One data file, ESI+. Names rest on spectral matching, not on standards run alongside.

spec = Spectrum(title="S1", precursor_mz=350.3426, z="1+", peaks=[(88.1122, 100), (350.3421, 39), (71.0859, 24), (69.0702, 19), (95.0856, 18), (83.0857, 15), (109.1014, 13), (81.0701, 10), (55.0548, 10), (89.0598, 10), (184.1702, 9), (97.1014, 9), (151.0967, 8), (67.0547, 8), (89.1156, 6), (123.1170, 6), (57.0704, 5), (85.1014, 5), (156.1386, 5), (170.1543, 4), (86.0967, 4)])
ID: C23H43NO, [M+H]+: *NCCCCC with * = one 18:2 acyl chain or an isomer (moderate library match). Observed at 428 s.
Assigned peaks: m/z 350.3421 C23H44NO+ (precursor) | m/z 184.1702 C11H22NO+ | m/z 170.1543 C10H20NO+ | m/z 156.1386 C9H18NO+ | m/z 123.1170 C9H15+ | m/z 109.1014 C8H13+ | m/z 97.1014 C7H13+ | m/z 95.0856 C7H11+ | m/z 88.1122 C5H14N+ | m/z 86.0967 C5H12N+ | m/z 85.1014 C6H13+ | m/z 83.0857 C6H11+ | m/z 81.0701 C6H9+ | m/z 71.0859 C5H11+ | m/z 69.0702 C5H9+ | m/z 67.0547 C5H7+ | m/z 57.0704 C4H9+ | m/z 55.0548 C4H7+

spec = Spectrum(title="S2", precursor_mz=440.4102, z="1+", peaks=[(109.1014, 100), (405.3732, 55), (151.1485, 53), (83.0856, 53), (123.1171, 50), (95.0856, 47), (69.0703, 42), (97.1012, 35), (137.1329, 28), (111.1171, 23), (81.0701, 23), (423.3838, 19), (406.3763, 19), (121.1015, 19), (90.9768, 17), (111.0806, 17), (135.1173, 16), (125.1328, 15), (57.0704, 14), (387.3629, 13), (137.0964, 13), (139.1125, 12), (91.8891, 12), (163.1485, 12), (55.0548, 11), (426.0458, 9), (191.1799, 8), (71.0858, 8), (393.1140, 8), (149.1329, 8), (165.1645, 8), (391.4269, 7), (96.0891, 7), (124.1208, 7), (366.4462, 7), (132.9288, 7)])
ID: Ion formula C27H54NO3+; adduct and structure open. Observed at 432 s.
Assigned peaks: m/z 423.3838 C27H51O3+ loss of NH3 | m/z 405.3732 C27H49O2+ loss of H2O + NH3 | m/z 387.3629 C27H47O+ loss of 2 H2O + NH3 | m/z 191.1799 C14H23+ | m/z 165.1645 C12H21+ | m/z 163.1485 C12H19+ | m/z 151.1485 C11H19+ | m/z 149.1329 C11H17+ | m/z 139.1125 C9H15O+ | m/z 137.1329 C10H17+ | m/z 137.0964 C9H13O+ | m/z 135.1173 C10H15+ | m/z 125.1328 C9H17+ | m/z 123.1171 C9H15+ | m/z 111.1171 C8H15+ | m/z 111.0806 C7H11O+ | m/z 109.1014 C8H13+ | m/z 97.1012 C7H13+ | m/z 95.0856 C7H11+ | m/z 83.0856 C6H11+ | m/z 81.0701 C6H9+ | m/z 71.0858 C5H11+ | m/z 69.0703 C5H9+ | m/z 57.0704 C4H9+ | m/z 55.0548 C4H7+

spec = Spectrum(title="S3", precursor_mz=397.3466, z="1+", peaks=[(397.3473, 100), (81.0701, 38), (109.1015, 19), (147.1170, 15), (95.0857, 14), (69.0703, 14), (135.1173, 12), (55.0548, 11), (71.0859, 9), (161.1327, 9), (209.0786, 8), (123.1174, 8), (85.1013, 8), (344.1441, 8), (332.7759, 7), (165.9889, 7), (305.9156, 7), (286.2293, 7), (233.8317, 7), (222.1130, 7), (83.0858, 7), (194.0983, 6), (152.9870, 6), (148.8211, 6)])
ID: Ion formula C28H45O+; adduct and structure open. Observed at 442 s.
Assigned peaks: m/z 397.3473 C28H45O+ (precursor) | m/z 286.2293 C20H30O+• | m/z 161.1327 C12H17+ | m/z 147.1170 C11H15+ | m/z 135.1173 C10H15+ | m/z 123.1174 C9H15+ | m/z 109.1015 C8H13+ | m/z 95.0857 C7H11+ | m/z 85.1013 C6H13+ | m/z 83.0858 C6H11+ | m/z 81.0701 C6H9+ | m/z 71.0859 C5H11+ | m/z 69.0703 C5H9+ | m/z 55.0548 C4H7+
Possible structures (probability): Cholesterol Formate, CC(C)CCCC(C)C1CCC2C3CC=C4CC(OC=O)CCC4(C)C3CCC12C as [M+H-H2O]+, p=0.07 | CC(C)C(C)C=CC(C)C1CCC2C3CC(=O)C45CC4CCC5(C)C3CCC12C as [M+H]+, p=0.05 | CC(C)C(C)C=CC(C)C1CCC2C3CC(=O)C4CC=CCC4(C)C3CCC12C as [M+H]+, p=0.04 | something else, p=0.84

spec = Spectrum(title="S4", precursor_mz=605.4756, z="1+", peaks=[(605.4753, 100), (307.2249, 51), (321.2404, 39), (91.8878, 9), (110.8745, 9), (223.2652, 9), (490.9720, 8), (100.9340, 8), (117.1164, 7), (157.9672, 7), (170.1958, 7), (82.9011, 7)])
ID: Unassigned. Observed at 443 s.

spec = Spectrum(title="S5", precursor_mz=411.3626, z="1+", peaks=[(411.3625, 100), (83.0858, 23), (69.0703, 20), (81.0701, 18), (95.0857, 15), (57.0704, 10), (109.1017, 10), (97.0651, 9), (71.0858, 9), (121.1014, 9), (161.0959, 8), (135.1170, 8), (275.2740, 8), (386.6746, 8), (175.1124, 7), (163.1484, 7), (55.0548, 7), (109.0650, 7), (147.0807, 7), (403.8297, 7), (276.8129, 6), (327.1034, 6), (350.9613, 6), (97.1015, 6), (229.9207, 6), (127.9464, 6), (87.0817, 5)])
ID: Ion formula C29H47O+; adduct and structure open. Observed at 460 s.
Assigned peaks: m/z 411.3625 C29H47O+ (precursor) | m/z 275.2740 C20H35+ | m/z 175.1124 C12H15O+ | m/z 163.1484 C12H19+ | m/z 161.0959 C11H13O+ | m/z 147.0807 C10H11O+ | m/z 135.1170 C10H15+ | m/z 109.1017 C8H13+ | m/z 109.0650 C7H9O+ | m/z 97.1015 C7H13+ | m/z 97.0651 C6H9O+ | m/z 95.0857 C7H11+ | m/z 83.0858 C6H11+ | m/z 81.0701 C6H9+ | m/z 71.0858 C5H11+ | m/z 69.0703 C5H9+ | m/z 57.0704 C4H9+ | m/z 55.0548 C4H7+
Possible structures for C29H46O [M+H]+ (probability): CCC(CCC(C)C1CCC2C3CC=C4CC(=O)C=CC4(C)C3CCC12C)C(C)C, p=0.15 | Stigmasta-3,5-dien-7-one, CCC(CCC(C)C1CCC2C3C(=O)C=C4C=CCCC4(C)C3CCC12C)C(C)C, p=0.11 | something else, p=0.74

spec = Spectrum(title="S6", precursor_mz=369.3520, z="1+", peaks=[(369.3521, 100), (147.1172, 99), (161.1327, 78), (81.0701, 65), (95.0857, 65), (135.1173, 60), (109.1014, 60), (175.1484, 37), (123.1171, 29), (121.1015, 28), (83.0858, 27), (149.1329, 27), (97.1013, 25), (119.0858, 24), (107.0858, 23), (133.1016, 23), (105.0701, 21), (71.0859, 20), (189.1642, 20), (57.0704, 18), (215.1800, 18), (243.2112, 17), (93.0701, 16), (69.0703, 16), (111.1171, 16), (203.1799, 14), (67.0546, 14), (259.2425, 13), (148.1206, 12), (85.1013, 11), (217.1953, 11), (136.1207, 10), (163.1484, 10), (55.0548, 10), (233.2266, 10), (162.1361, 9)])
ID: Ion formula C27H45+; adduct and structure open. Class: Steroids and steroid derivatives. Observed at 462 s.
Assigned peaks: m/z 369.3521 C27H45+ (precursor) | m/z 259.2425 C19H31+ | m/z 243.2112 C18H27+ | m/z 233.2266 C17H29+ | m/z 217.1953 C16H25+ | m/z 215.1800 C16H23+ | m/z 203.1799 C15H23+ | m/z 189.1642 C14H21+ | m/z 175.1484 C13H19+ | m/z 163.1484 C12H19+ | m/z 161.1327 C12H17+ | m/z 149.1329 C11H17+ | m/z 147.1172 C11H15+ | m/z 135.1173 C10H15+ | m/z 133.1016 C10H13+ | m/z 123.1171 C9H15+ | m/z 119.0858 C9H11+ | m/z 111.1171 C8H15+ | m/z 109.1014 C8H13+ | m/z 107.0858 C8H11+ | m/z 105.0701 C8H9+ | m/z 97.1013 C7H13+ | m/z 95.0857 C7H11+ | m/z 93.0701 C7H9+ | m/z 85.1013 C6H13+ | m/z 83.0858 C6H11+ | m/z 81.0701 C6H9+ | m/z 71.0859 C5H11+ | m/z 69.0703 C5H9+ | m/z 67.0546 C5H7+ | m/z 57.0704 C4H9+ | m/z 55.0548 C4H7+

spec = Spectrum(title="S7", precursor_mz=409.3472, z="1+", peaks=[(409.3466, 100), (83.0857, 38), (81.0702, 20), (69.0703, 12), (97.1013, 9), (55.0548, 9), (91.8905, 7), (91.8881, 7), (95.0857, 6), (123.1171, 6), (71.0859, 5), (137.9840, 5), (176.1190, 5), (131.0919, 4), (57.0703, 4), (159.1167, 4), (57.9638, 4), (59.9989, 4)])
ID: Ion formula C29H45O+; adduct and structure open. Class: Steroids and steroid derivatives. Observed at 444 s.
Assigned peaks: m/z 409.3466 C29H45O+ (precursor) | m/z 176.1190 C12H16O+• | m/z 159.1167 C12H15+ | m/z 123.1171 C9H15+ | m/z 97.1013 C7H13+ | m/z 95.0857 C7H11+ | m/z 83.0857 C6H11+ | m/z 81.0702 C6H9+ | m/z 71.0859 C5H11+ | m/z 69.0703 C5H9+ | m/z 57.0703 C4H9+ | m/z 55.0548 C4H7+

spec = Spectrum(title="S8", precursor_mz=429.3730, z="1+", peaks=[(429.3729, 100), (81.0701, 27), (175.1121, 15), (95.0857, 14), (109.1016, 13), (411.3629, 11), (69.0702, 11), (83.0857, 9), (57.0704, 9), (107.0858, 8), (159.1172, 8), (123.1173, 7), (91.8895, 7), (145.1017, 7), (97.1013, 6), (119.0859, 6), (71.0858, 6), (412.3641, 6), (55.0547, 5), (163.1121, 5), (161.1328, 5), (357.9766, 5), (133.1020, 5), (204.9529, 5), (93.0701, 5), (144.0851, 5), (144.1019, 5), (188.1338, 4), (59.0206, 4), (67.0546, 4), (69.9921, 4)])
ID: Ion formula C29H49O2+; adduct and structure open. Class: Steroids and steroid derivatives. Observed at 464 s.
Assigned peaks: m/z 429.3729 C29H49O2+ (precursor) | m/z 411.3629 C29H47O+ loss of H2O | m/z 175.1121 C12H15O+ | m/z 163.1121 C11H15O+ | m/z 161.1328 C12H17+ | m/z 159.1172 C12H15+ | m/z 145.1017 C11H13+ | m/z 133.1020 C10H13+ | m/z 123.1173 C9H15+ | m/z 119.0859 C9H11+ | m/z 109.1016 C8H13+ | m/z 107.0858 C8H11+ | m/z 97.1013 C7H13+ | m/z 95.0857 C7H11+ | m/z 93.0701 C7H9+ | m/z 83.0857 C6H11+ | m/z 81.0701 C6H9+ | m/z 71.0858 C5H11+ | m/z 69.0702 C5H9+ | m/z 67.0546 C5H7+ | m/z 57.0704 C4H9+ | m/z 55.0547 C4H7+

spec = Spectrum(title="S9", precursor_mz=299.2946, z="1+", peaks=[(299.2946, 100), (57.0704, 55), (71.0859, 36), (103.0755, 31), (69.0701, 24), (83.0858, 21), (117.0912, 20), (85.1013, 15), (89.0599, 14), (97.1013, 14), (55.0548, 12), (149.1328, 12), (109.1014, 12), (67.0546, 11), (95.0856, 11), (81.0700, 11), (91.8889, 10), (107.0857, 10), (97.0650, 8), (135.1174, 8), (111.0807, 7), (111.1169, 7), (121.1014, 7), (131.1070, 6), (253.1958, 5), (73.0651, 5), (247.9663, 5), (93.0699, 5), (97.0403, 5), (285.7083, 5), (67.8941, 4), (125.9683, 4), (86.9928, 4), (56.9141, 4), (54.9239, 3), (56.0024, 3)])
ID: C19H39O2+; most likely C19H38O2 as [M+H]+. No structure assigned. Class: Fatty Acyls. Observed at 477 s.
Assigned peaks: m/z 299.2946 C19H39O2+ (precursor) | m/z 149.1328 C11H17+ | m/z 135.1174 C10H15+ | m/z 131.1070 C7H15O2+ | m/z 117.0912 C6H13O2+ | m/z 111.1169 C8H15+ | m/z 111.0807 C7H11O+ | m/z 109.1014 C8H13+ | m/z 107.0857 C8H11+ | m/z 103.0755 C5H11O2+ | m/z 97.1013 C7H13+ | m/z 97.0650 C6H9O+ | m/z 95.0856 C7H11+ | m/z 93.0699 C7H9+ | m/z 85.1013 C6H13+ | m/z 83.0858 C6H11+ | m/z 81.0700 C6H9+ | m/z 73.0651 C4H9O+ | m/z 71.0859 C5H11+ | m/z 69.0701 C5H9+ | m/z 67.0546 C5H7+ | m/z 57.0704 C4H9+ | m/z 55.0548 C4H7+

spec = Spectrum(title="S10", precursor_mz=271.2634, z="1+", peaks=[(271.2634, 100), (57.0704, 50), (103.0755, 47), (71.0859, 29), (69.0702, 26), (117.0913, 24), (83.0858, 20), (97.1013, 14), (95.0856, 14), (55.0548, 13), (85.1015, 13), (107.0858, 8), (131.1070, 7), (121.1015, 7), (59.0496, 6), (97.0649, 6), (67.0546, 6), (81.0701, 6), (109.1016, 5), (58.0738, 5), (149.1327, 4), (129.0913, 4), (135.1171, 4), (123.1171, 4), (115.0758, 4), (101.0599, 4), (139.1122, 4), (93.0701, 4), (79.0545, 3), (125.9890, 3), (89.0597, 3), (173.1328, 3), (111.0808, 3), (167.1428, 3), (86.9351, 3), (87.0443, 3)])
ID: C17H35O2+; most likely C17H34O2 as [M+H]+. No structure assigned. Class: Fatty Acyls. Observed at 458 s.
Assigned peaks: m/z 271.2634 C17H35O2+ (precursor) | m/z 149.1327 C11H17+ | m/z 139.1122 C9H15O+ | m/z 135.1171 C10H15+ | m/z 131.1070 C7H15O2+ | m/z 129.0913 C7H13O2+ | m/z 123.1171 C9H15+ | m/z 117.0913 C6H13O2+ | m/z 115.0758 C6H11O2+ | m/z 111.0808 C7H11O+ | m/z 109.1016 C8H13+ | m/z 107.0858 C8H11+ | m/z 103.0755 C5H11O2+ | m/z 101.0599 C5H9O2+ | m/z 97.1013 C7H13+ | m/z 97.0649 C6H9O+ | m/z 95.0856 C7H11+ | m/z 93.0701 C7H9+ | m/z 87.0443 C4H7O2+ | m/z 85.1015 C6H13+ | m/z 83.0858 C6H11+ | m/z 81.0701 C6H9+ | m/z 79.0545 C6H7+ | m/z 71.0859 C5H11+ | m/z 69.0702 C5H9+ | m/z 67.0546 C5H7+ | m/z 59.0496 C3H7O+ | m/z 57.0704 C4H9+ | m/z 55.0548 C4H7+
Possible structures for C17H34O2 [M+H]+ (probability): Methyl hexadecanoate, CCCCCCCCCCCCCCCC(=O)OC, p=0.38 | something else, p=0.62

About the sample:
Organism or sample type: Mus musculus
Instrument: Q Exactive
Treatment: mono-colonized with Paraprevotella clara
Material: feces
Study: Mono-Colonized GF Reporter Mice
Keywords: Germ-free, Mouse
MassIVE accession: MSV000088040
